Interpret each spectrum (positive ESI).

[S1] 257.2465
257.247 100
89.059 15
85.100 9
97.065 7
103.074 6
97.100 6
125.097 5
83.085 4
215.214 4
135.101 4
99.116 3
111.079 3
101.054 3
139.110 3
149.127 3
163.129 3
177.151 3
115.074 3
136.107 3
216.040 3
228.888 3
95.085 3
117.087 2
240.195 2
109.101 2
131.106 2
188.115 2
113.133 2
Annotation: The ion is C16H33O2+. Likely class: Fatty Acyls. Possibly formed in the source. Confidence 1.00. Retention 10.0 min.
Peak assignments: m/z 83.085 C6H11+ | m/z 95.085 C7H11+ | m/z 97.065 C6H9O+ | m/z 97.100 C7H13+ | m/z 99.116 C7H15+ | m/z 103.074 C5H11O2+ | m/z 109.101 C8H13+ | m/z 111.079 C7H11O+ | m/z 113.133 C8H17+ | m/z 115.074 C6H11O2+ | m/z 131.106 C7H15O2+ | m/z 257.247 precursor

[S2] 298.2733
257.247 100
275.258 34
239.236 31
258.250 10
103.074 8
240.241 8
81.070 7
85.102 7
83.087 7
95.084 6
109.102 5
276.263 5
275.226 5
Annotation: The ion is C18H36NO2+. Confidence 0.95. Retention 10.0 min.
Peak assignments: m/z 81.070 C6H9+ | m/z 85.102 C6H13+ | m/z 103.074 C5H11O2+ | m/z 239.236 C16H31O+ | m/z 257.247 C16H33O2+

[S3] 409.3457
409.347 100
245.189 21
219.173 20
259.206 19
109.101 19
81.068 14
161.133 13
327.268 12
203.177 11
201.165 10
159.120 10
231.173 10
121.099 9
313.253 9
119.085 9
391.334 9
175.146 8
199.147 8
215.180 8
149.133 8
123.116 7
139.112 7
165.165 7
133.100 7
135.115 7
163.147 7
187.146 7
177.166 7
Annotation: The ion is C29H45O+. Confidence 0.99. Retention 9.7 min.
Peak assignments: m/z 109.101 C8H13+ | m/z 119.085 C9H11+ | m/z 123.116 C9H15+ | m/z 133.100 C10H13+ | m/z 135.115 C10H15+ | m/z 161.133 C12H17+ | m/z 163.147 C12H19+ | m/z 175.146 C13H19+ | m/z 187.146 C14H19+ | m/z 199.147 C15H19+ | m/z 203.177 C15H23+ | m/z 219.173 C15H23O+ | m/z 231.173 C16H23O+ | m/z 245.189 C17H25O+ | m/z 259.206 C18H27O+ | m/z 327.268 C23H35O+ | m/z 391.334 C29H43+ | m/z 409.347 precursor

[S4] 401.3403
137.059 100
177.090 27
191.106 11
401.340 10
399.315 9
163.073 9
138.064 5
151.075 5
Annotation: The ion is C27H45O2+. Likely class: Prenol lipids. Confidence 0.99. Retention 10.0 min.
Possible structures for C27H44O2 [M+H]+ (probability): CC(=CCCC1(C)CCc2cc(O)cc(C)c2O1)CCCC(C)CCCC(C)C (0.30) | something else (0.70)
Peak assignments: m/z 137.059 C8H9O2+ | m/z 151.075 C9H11O2+ | m/z 177.090 C11H13O2+ | m/z 191.106 C12H15O2+ | m/z 401.340 precursor

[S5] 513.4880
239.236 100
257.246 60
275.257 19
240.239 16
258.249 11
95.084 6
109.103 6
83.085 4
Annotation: The ion is C32H65O4+. Confidence 0.96. Retention 10.1 min.
Peak assignments: m/z 83.085 C6H11+ | m/z 95.084 C7H11+ | m/z 239.236 C16H31O+ | m/z 257.246 C16H33O2+ | m/z 275.257 C16H35O3+

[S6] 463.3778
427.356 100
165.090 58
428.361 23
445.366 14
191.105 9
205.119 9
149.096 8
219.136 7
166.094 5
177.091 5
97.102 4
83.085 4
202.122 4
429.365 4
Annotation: The ion is C29H51O4+. Likely class: Prenol lipids. Confidence 1.00. Retention 9.8 min.
Peak assignments: m/z 83.085 C6H11+ | m/z 97.102 C7H13+ | m/z 149.096 C10H13O+ | m/z 165.090 C10H13O2+ | m/z 177.091 C11H13O2+ | m/z 191.105 C12H15O2+ | m/z 219.136 C14H19O2+ | m/z 427.356 C29H47O2+ | m/z 445.366 C29H49O3+

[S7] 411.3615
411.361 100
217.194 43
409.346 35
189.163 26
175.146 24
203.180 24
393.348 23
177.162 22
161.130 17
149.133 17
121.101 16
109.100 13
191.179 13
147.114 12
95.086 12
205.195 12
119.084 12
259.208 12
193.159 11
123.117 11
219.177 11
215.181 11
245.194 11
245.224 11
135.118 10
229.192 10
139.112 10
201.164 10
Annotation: The ion is C29H47O+. Confidence 1.00. Retention 9.8 min.
Peak assignments: m/z 95.086 C7H11+ | m/z 109.100 C8H13+ | m/z 119.084 C9H11+ | m/z 121.101 C9H13+ | m/z 123.117 C9H15+ | m/z 139.112 C9H15O+ | m/z 175.146 C13H19+ | m/z 177.162 C13H21+ | m/z 189.163 C14H21+ | m/z 191.179 C14H23+ | m/z 193.159 C13H21O+ | m/z 201.164 C15H21+ | m/z 203.180 C15H23+ | m/z 205.195 C15H25+ | m/z 217.194 C16H25+ | m/z 245.224 C18H29+ | m/z 393.348 C29H45+ | m/z 411.361 precursor

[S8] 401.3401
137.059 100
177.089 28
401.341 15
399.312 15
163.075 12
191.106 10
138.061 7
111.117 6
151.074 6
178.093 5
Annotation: The ion is C27H45O2+. Likely class: Prenol lipids. Confidence 0.99. Retention 10.0 min.
Possible structures for C27H44O2 [M+H]+ (probability): CC(=CCCC1(C)CCc2cc(O)cc(C)c2O1)CCCC(C)CCCC(C)C (0.30) | something else (0.70)
Peak assignments: m/z 111.117 C8H15+ | m/z 137.059 C8H9O2+ | m/z 151.074 C9H11O2+ | m/z 163.075 C10H11O2+ | m/z 177.089 C11H13O2+ | m/z 191.106 C12H15O2+ | m/z 401.341 precursor

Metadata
Source: Mus musculus
Instrument: maXis
Sample metadata: material: feces
Project: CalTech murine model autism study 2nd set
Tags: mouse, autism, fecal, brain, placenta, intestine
